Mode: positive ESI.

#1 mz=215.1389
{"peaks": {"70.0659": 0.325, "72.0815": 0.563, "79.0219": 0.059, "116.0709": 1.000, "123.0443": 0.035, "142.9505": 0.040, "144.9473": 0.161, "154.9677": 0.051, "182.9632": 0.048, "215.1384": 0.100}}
Likely formula C10H18N2O3 ([M+H]+, ion C10H19N2O3+). Likely class: Carboxylic acids and derivatives. Retention 2.3 min.
Peaks:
70.0659 C4H8N+
72.0815 C4H10N+
116.0709 C5H10NO2+
215.1384 precursor

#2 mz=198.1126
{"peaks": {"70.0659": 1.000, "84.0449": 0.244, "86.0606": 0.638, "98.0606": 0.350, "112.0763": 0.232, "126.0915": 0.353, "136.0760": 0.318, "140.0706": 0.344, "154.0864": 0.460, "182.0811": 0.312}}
The ion is C10H16NO3+. Retention 2.6 min.
Peaks:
70.0659 C4H8N+
84.0449 C4H6NO+
86.0606 C4H8NO+
98.0606 C5H8NO+
112.0763 C6H10NO+
126.0915 C7H12NO+
136.0760 C8H10NO+
140.0706 C7H10NO2+
154.0864 C8H12NO2+
182.0811 C9H12NO3+

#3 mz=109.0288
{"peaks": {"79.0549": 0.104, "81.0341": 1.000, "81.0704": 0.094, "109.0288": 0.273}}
The ion is C6H5O2+. Retention 2.1 min.
Structure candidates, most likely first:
1,4-benzoquinone, O=C1C=CC(=O)C=C1 as [M+H]+ 0.23
1,2-Benzoquinone, O=C1C=CC=CC1=O as [M+H]+ 0.15
5-Hydroxymethyl-2-furancarboxaldehyde, O=Cc1ccc(CO)o1 as [M+H-H2O]+ 0.14
Pyrogallol, Oc1cccc(O)c1O as [M+H-H2O]+ 0.04
Hydroxyquinol, Oc1ccc(O)c(O)c1 as [M+H-H2O]+ 0.03
something else 0.41
Peaks:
81.0341 C5H5O+
109.0288 precursor

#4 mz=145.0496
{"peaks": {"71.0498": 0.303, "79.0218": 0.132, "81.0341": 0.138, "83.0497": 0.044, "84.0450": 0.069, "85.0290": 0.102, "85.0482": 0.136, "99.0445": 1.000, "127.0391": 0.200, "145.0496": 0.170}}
The ion is C6H9O4+. Retention 2.0 min.
Peaks:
71.0498 C4H7O+
81.0341 C5H5O+
83.0497 C5H7O+
85.0290 C4H5O2+
99.0445 C5H7O2+
127.0391 C6H7O3+
145.0496 precursor

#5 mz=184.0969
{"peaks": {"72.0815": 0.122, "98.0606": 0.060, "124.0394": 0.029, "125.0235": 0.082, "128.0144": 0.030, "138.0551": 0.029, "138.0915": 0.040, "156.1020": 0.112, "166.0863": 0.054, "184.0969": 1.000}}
The ion is C9H14NO3+. Retention 2.6 min.
Peaks:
72.0815 C4H10N+
98.0606 C5H8NO+
124.0394 C6H6NO2+
125.0235 C6H5O3+
138.0551 C7H8NO2+
138.0915 C8H12NO+
156.1020 C8H14NO2+
166.0863 C9H12NO2+
184.0969 precursor

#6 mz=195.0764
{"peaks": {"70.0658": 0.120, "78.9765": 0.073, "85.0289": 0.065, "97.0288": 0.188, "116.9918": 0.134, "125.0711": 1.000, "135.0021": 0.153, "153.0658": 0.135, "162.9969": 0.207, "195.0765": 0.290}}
Likely formula C9H10N2O3 ([M+H]+, ion C9H11N2O3+). Retention 2.6 min.
Peaks:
70.0658 C4H8N+
85.0289 C4H5O2+
97.0288 C5H5O2+
125.0711 C6H9N2O+
153.0658 C7H9N2O2+
195.0765 precursor

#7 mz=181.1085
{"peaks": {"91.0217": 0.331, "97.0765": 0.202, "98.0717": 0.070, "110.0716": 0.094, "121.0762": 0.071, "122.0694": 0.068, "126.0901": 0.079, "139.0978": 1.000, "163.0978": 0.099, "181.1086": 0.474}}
Likely formula C8H12N4O ([M+H]+, ion C8H13N4O+). Retention 2.2 min.
Peaks:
97.0765 C5H9N2+
98.0717 C4H8N3+
110.0716 C5H8N3+
121.0762 C7H9N2+
139.0978 C6H11N4+
163.0978 C8H11N4+
181.1086 precursor

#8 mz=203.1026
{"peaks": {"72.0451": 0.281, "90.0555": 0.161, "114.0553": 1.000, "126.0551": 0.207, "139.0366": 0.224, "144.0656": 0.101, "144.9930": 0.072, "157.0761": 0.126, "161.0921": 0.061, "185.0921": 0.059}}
Likely formula C8H14N2O4 ([M+H]+, ion C8H15N2O4+). Likely class: Carboxylic acids and derivatives. Retention 2.6 min.
Structure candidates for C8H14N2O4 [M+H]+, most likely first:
3-(3-acetamidopropanoylamino)propanoic acid, CC(=O)NCCC(=O)NCCC(=O)O 0.48
something else 0.52
Peaks:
72.0451 C3H6NO+
90.0555 C3H8NO2+
114.0553 C5H8NO2+
126.0551 C6H8NO2+
144.0656 C6H10NO3+
161.0921 C6H13N2O3+
185.0921 C8H13N2O3+

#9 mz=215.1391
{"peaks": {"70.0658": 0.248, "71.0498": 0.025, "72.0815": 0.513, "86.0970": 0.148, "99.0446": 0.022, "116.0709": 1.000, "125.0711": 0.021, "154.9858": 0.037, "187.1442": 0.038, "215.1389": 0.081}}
Valylproline, C10H18N2O3, [M+H]+, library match (level 2). SMILES CC(C)C(N)C(=O)N1CCCC1C(=O)O. (Carboxylic acids and derivatives). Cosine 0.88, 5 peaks. Retention 2.7 min.
Peaks:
70.0658 C4H8N+ pyrrolinium (proline/pyrrolidine immonium)
72.0815 C4H10N+ valine immonium
86.0970 C5H12N+
116.0709 C5H10NO2+ from *N1CCCC1C(=O)O
125.0711 C6H9N2O+
215.1389 precursor

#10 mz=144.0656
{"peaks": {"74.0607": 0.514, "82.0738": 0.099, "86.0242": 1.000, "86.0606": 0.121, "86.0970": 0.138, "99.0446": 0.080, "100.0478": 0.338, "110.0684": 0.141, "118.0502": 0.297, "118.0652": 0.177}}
The ion is C6H10NO3+. Retention 2.8 min.
Peaks:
74.0607 C3H8NO+
86.0242 C3H4NO2+
86.0606 C4H8NO+
99.0446 C5H7O2+
118.0502 C4H8NO3+

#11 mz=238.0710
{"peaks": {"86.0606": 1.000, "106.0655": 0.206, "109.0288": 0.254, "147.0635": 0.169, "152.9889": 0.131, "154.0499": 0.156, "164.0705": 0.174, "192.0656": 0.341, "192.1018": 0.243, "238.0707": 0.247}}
Best ion formula, uncertain: C11H12NO5+. Retention 2.7 min.
Peaks:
86.0606 C4H8NO+
106.0655 C7H8N+
109.0288 C6H5O2+
154.0499 C7H8NO3+
164.0705 C9H10NO2+
192.0656 C10H10NO3+
238.0707 precursor

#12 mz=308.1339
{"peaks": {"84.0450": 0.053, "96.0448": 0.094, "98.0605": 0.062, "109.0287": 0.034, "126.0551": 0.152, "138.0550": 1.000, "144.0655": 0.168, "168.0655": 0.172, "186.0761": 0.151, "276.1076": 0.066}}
Likely formula C12H21NO8 ([M+H]+, ion C12H22NO8+). Likely class: Organooxygen compounds. Retention 2.9 min.
Structure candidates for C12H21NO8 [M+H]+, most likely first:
COC1OC(CO)C(O)C(OC(C)C(=O)O)C1NC(C)=O 0.47
something else 0.53
Peaks:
84.0450 C4H6NO+
96.0448 C5H6NO+
98.0605 C5H8NO+
126.0551 C6H8NO2+
138.0550 C7H8NO2+
144.0655 C6H10NO3+
168.0655 C8H10NO3+
186.0761 C8H12NO4+
276.1076 C11H18NO7+

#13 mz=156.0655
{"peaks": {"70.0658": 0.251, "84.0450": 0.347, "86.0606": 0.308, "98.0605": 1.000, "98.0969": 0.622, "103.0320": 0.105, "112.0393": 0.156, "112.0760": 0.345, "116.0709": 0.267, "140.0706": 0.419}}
The ion is C7H10NO3+. Retention 2.5 min.
Peaks:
70.0658 C4H8N+
84.0450 C4H6NO+
86.0606 C4H8NO+
98.0605 C5H8NO+
112.0393 C5H6NO2+
112.0760 C6H10NO+

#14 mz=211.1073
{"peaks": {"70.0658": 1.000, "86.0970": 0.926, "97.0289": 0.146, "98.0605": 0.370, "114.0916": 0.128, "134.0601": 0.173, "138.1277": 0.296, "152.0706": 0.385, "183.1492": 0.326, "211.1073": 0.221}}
Likely formula C10H14N2O3 ([M+H]+, ion C10H15N2O3+). Likely class: Carboxylic acids and derivatives. Retention 2.7 min.
Structure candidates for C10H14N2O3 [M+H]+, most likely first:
Cyclic-Pro-hyp, O=C1C2CC(O)CN2C(=O)C2CCCN12 0.18
something else 0.82
Peaks:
70.0658 C4H8N+
86.0970 C5H12N+
97.0289 C5H5O2+
98.0605 C5H8NO+
114.0916 C6H12NO+
134.0601 C8H8NO+
152.0706 C8H10NO2+
211.1073 precursor

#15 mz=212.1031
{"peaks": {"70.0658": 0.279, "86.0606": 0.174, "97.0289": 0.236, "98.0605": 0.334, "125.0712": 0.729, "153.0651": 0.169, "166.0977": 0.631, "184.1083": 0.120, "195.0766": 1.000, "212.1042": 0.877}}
The ion is C9H14N3O3+. Likely class: Carboxylic acids and derivatives. Retention 2.4 min.
Peaks:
70.0658 C4H8N+
86.0606 C4H8NO+
97.0289 C5H5O2+
98.0605 C5H8NO+
125.0712 C6H9N2O+
166.0977 C8H12N3O+
184.1083 C8H14N3O2+
195.0766 C9H11N2O3+
212.1042 precursor

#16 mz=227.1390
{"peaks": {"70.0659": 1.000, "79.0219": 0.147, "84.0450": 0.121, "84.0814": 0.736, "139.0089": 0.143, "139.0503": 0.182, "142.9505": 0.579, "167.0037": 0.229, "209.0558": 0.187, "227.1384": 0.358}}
Likely formula C11H18N2O3 ([M+H]+, ion C11H19N2O3+). Likely class: Carboxylic acids and derivatives. Retention 2.0 min.
Peaks:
70.0659 C4H8N+
84.0450 C4H6NO+
84.0814 C5H10N+
139.0503 C6H7N2O2+
227.1384 precursor

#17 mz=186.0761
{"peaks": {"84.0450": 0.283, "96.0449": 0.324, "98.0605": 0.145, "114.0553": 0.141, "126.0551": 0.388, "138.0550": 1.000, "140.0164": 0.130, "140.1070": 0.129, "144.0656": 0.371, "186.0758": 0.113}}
The ion is C8H12NO4+. Likely class: Organooxygen compounds. Co-elutes with scan 12, which gives this ion as a fragment: possibly formed in the source. Retention 2.9 min.
Peaks:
84.0450 C4H6NO+
96.0449 C5H6NO+
98.0605 C5H8NO+
114.0553 C5H8NO2+
126.0551 C6H8NO2+
138.0550 C7H8NO2+
144.0656 C6H10NO3+
186.0758 precursor

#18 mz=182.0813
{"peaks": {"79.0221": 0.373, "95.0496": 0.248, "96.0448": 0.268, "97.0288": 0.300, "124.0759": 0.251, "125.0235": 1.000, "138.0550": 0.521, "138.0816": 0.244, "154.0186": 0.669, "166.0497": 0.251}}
Likely formula C9H11NO3 ([M+H]+, ion C9H12NO3+). Retention 2.2 min.
Peaks:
95.0496 C6H7O+
96.0448 C5H6NO+
97.0288 C5H5O2+
124.0759 C7H10NO+
125.0235 C6H5O3+
138.0550 C7H8NO2+
166.0497 C8H8NO3+

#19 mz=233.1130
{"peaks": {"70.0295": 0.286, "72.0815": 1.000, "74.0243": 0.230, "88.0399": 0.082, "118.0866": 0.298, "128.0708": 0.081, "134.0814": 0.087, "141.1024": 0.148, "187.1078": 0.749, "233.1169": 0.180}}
Likely formula C9H16N2O5 ([M+H]+, ion C9H17N2O5+). Retention 2.7 min.
Structure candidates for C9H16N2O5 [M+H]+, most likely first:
CC(C)C(NC(=O)CC(N)C(=O)O)C(=O)O 0.46
Aspartyl-Valine, CC(C)C(NC(=O)C(N)CC(=O)O)C(=O)O 0.17
something else 0.37
Peaks:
70.0295 C3H4NO+
72.0815 C4H10N+
74.0243 C2H4NO2+
88.0399 C3H6NO2+
118.0866 C5H12NO2+
128.0708 C6H10NO2+
134.0814 C5H12NO3+
141.1024 C7H13N2O+
187.1078 C8H15N2O3+

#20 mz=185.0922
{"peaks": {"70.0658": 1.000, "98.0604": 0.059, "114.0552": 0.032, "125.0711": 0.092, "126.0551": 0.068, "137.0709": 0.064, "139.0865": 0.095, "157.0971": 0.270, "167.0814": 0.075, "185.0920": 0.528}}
The ion is C8H13N2O3+. Likely class: Carboxylic acids and derivatives. Retention 2.8 min.
Structure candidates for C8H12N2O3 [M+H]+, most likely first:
O=C1NC(CO)C(=O)N2CCCC12 0.47
something else 0.53
Peaks:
70.0658 C4H8N+
98.0604 C5H8NO+
125.0711 C6H9N2O+
126.0551 C6H8NO2+
137.0709 C7H9N2O+
139.0865 C7H11N2O+
157.0971 C7H13N2O2+
167.0814 C8H11N2O2+
185.0920 precursor

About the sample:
Source given for the study: Streptomyces
Mass spectrometer: Q Exactive
Genotype: wild type
Extract: methanol
Data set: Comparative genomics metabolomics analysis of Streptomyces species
Keywords: Clavulanic acid, Streptomyces, Microbial metabolomics
